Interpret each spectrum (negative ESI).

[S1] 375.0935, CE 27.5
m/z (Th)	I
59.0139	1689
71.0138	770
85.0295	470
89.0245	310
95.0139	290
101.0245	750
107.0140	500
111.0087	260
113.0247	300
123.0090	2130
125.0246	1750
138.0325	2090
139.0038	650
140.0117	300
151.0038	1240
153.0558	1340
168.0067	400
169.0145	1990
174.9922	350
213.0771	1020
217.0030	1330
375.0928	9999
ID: Ion C15H19O11-, likely [M-H]- of C15H20O11; structure open.

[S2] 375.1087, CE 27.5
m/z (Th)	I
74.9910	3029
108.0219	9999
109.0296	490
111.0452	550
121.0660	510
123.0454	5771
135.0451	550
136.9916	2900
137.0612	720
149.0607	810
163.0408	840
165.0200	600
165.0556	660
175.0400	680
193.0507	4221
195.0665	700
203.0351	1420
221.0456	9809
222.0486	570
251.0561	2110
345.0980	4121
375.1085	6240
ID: Ion C19H19O8-, likely [M-H]- of C19H20O8; structure open.

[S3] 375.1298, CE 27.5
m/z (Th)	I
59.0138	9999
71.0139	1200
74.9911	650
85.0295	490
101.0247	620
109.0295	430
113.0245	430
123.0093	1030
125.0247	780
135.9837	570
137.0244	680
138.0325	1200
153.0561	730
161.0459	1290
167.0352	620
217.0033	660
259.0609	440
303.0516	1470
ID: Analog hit: 3,4-Dimethoxyphenyl beta-D-glucoside | COc1ccc(OC2OC(CO)C(O)C(O)C2O)cc1OC | [M+HCOO]- | delta +14.0157 | +CH2. Ion C16H23O10-, neutral C15H22O8. The scaffold is a hypothesis.

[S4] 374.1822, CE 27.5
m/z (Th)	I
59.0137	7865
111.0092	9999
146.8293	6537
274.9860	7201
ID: Ion formula C17H28NO8-; adduct and structure open.

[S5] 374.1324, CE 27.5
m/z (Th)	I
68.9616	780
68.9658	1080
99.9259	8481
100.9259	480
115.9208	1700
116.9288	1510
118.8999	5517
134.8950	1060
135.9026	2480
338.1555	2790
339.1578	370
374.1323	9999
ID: No confident match or formula.

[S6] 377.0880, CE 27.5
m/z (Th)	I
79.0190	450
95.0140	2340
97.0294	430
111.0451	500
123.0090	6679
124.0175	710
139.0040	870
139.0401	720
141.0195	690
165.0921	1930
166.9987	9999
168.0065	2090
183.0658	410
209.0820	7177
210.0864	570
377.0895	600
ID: Ion formula probably C18H17O9-.

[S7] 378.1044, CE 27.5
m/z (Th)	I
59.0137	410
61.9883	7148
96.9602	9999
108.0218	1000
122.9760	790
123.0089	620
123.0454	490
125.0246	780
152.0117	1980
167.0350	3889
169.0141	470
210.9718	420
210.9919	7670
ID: Unassigned.

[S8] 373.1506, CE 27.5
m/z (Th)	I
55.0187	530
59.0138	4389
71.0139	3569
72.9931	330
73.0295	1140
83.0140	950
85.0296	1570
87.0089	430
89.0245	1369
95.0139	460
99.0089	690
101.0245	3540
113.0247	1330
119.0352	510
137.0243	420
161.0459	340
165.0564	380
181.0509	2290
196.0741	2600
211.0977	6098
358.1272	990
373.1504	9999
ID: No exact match. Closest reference: 2-[4-(3-hydroxybutyl)phenoxy]-6-(hydroxymethyl)oxane-3,4,5-triol, CC(O)CCc1ccc(OC2OC(CO)C(O)C(O)C2O)cc1 ([M-H]- 327.1449), shifted by +46.0055 (+CH2O2). So [M-H]- of C17H26O9. Treat the relationship as a lead only.

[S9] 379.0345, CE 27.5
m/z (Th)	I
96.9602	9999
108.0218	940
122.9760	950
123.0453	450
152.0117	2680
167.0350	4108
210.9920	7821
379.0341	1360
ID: Ion formula probably C13H15O11S-.

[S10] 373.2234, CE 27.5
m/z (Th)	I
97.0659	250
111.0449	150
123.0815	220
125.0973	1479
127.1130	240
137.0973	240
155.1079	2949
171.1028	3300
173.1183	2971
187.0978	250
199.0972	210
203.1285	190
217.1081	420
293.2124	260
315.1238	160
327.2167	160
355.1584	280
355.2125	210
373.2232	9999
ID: Ion C19H33O7-, likely [M-H]- of C19H34O7; structure open.

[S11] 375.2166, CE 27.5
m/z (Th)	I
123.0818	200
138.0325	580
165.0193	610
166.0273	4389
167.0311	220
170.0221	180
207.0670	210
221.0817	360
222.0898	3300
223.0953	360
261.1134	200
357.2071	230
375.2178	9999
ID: Ion C22H31O5-, likely [M-H]- of C22H32O5; structure open.

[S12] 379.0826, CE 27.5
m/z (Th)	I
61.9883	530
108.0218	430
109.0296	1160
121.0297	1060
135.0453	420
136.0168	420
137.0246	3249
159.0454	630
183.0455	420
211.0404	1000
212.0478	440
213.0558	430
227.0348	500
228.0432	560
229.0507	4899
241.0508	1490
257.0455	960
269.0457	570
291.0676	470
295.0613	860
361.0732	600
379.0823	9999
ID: Ion formula C21H15O7-; adduct and structure open.

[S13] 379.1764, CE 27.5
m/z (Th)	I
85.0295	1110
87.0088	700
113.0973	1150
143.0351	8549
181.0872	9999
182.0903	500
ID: Ion formula probably C20H27O7-.

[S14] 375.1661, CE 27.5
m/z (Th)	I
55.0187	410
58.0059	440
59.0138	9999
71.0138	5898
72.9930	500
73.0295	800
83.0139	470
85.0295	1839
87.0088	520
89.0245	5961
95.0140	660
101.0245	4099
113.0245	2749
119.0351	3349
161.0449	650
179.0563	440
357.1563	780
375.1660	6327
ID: Level 3: related to the [M-H]- ion of a known compound, CC1=C(COC2OC(CO)C(O)C(O)C2O)C(C(CO)C(=O)O)CC1, with +CH2 (+14.0157 Da). Formula C17H28O9, [M-H]-. Most simply one more CH2 (methylated form or homolog), position undetermined.

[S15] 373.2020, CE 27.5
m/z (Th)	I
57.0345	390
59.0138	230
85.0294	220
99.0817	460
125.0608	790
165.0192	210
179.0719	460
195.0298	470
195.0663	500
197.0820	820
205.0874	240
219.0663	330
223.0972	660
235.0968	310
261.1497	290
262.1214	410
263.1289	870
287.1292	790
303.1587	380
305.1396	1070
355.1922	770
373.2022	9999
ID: Ion formula C22H29O5-; adduct and structure open.

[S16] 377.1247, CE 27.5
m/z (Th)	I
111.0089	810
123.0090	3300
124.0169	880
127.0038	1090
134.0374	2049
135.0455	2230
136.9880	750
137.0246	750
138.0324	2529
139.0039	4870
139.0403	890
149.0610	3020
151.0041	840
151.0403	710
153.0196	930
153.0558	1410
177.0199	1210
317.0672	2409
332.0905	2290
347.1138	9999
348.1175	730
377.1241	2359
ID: Ion C19H21O8-, likely [M-H]- of C19H22O8; structure open.

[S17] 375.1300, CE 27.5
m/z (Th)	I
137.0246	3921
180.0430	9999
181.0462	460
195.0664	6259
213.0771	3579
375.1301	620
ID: Ion C16H23O10-, likely [M-H]- of C16H24O10; structure open.

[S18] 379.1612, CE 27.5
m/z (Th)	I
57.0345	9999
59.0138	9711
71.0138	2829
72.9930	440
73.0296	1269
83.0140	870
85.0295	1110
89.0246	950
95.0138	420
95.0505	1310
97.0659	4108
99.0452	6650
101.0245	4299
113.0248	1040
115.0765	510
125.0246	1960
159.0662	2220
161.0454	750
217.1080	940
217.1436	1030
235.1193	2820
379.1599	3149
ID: Ion C16H27O10-, likely [M-H]- of C16H28O10; structure open. Class: Saccharolipids.
Possible structures for C16H28O10 [M-H]- (probability): CCC(C)OC1OC(COC(=O)CC(C)(O)CC(=O)O)C(O)C(O)C1O (in silico), p=0.12; CC(C)COC1OC(COC(=O)CC(C)(O)CC(=O)O)C(O)C(O)C1O (in silico), p=0.05; other, p=0.83

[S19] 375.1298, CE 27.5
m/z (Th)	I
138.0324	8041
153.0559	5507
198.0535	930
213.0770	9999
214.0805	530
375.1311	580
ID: Ion formula C16H23O10-; adduct and structure open.

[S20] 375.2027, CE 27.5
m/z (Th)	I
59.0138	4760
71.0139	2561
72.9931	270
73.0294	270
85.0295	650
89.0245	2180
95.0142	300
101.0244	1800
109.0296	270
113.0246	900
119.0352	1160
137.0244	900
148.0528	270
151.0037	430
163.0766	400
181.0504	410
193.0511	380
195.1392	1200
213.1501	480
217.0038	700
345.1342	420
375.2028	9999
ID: Ion C18H31O8-, likely [M-H]- of C18H32O8; structure open.
Possible structures for C18H32O8 [M-H]- (probability): O=C(O)CCCCCCCC=CCCOC1OC(CO)C(O)C(O)C1O, p=0.25; other, p=0.75

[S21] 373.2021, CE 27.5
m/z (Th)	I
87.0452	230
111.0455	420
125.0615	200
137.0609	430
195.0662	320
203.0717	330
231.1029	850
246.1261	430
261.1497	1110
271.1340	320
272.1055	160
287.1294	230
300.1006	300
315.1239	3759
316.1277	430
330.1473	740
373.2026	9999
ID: Ion C22H29O5-, likely [M-H]- of C22H30O5; structure open.

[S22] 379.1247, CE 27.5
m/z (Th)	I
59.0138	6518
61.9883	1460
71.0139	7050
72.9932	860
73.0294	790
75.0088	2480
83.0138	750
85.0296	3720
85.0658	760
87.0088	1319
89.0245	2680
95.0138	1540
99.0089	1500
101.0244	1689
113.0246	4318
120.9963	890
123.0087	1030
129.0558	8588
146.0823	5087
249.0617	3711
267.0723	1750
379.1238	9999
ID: Ion formula C15H23O11-; adduct and structure open.

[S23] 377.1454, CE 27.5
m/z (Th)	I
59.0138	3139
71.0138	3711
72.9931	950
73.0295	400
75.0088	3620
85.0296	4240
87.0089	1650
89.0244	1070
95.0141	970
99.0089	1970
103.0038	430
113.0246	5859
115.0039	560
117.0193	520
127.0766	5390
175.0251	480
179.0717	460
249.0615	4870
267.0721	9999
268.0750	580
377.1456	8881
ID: Ion formula C16H25O10-; adduct and structure open.

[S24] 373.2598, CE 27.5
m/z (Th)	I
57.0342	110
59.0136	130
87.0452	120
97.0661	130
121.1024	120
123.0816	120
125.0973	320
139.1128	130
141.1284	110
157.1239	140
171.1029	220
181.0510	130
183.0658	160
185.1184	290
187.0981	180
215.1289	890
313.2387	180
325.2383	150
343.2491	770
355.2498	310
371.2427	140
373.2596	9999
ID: Ion formula C20H37O6-; adduct and structure open.

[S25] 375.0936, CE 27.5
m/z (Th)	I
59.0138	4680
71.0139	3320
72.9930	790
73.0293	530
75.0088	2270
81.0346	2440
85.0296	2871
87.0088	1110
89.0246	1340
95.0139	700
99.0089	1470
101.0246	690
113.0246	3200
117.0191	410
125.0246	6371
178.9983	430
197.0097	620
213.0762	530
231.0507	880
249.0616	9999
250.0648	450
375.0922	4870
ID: Ion formula C15H19O11-; adduct and structure open.

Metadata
Source given for the study: Callistemon rigidus
Instrument: Q Exactive
Project: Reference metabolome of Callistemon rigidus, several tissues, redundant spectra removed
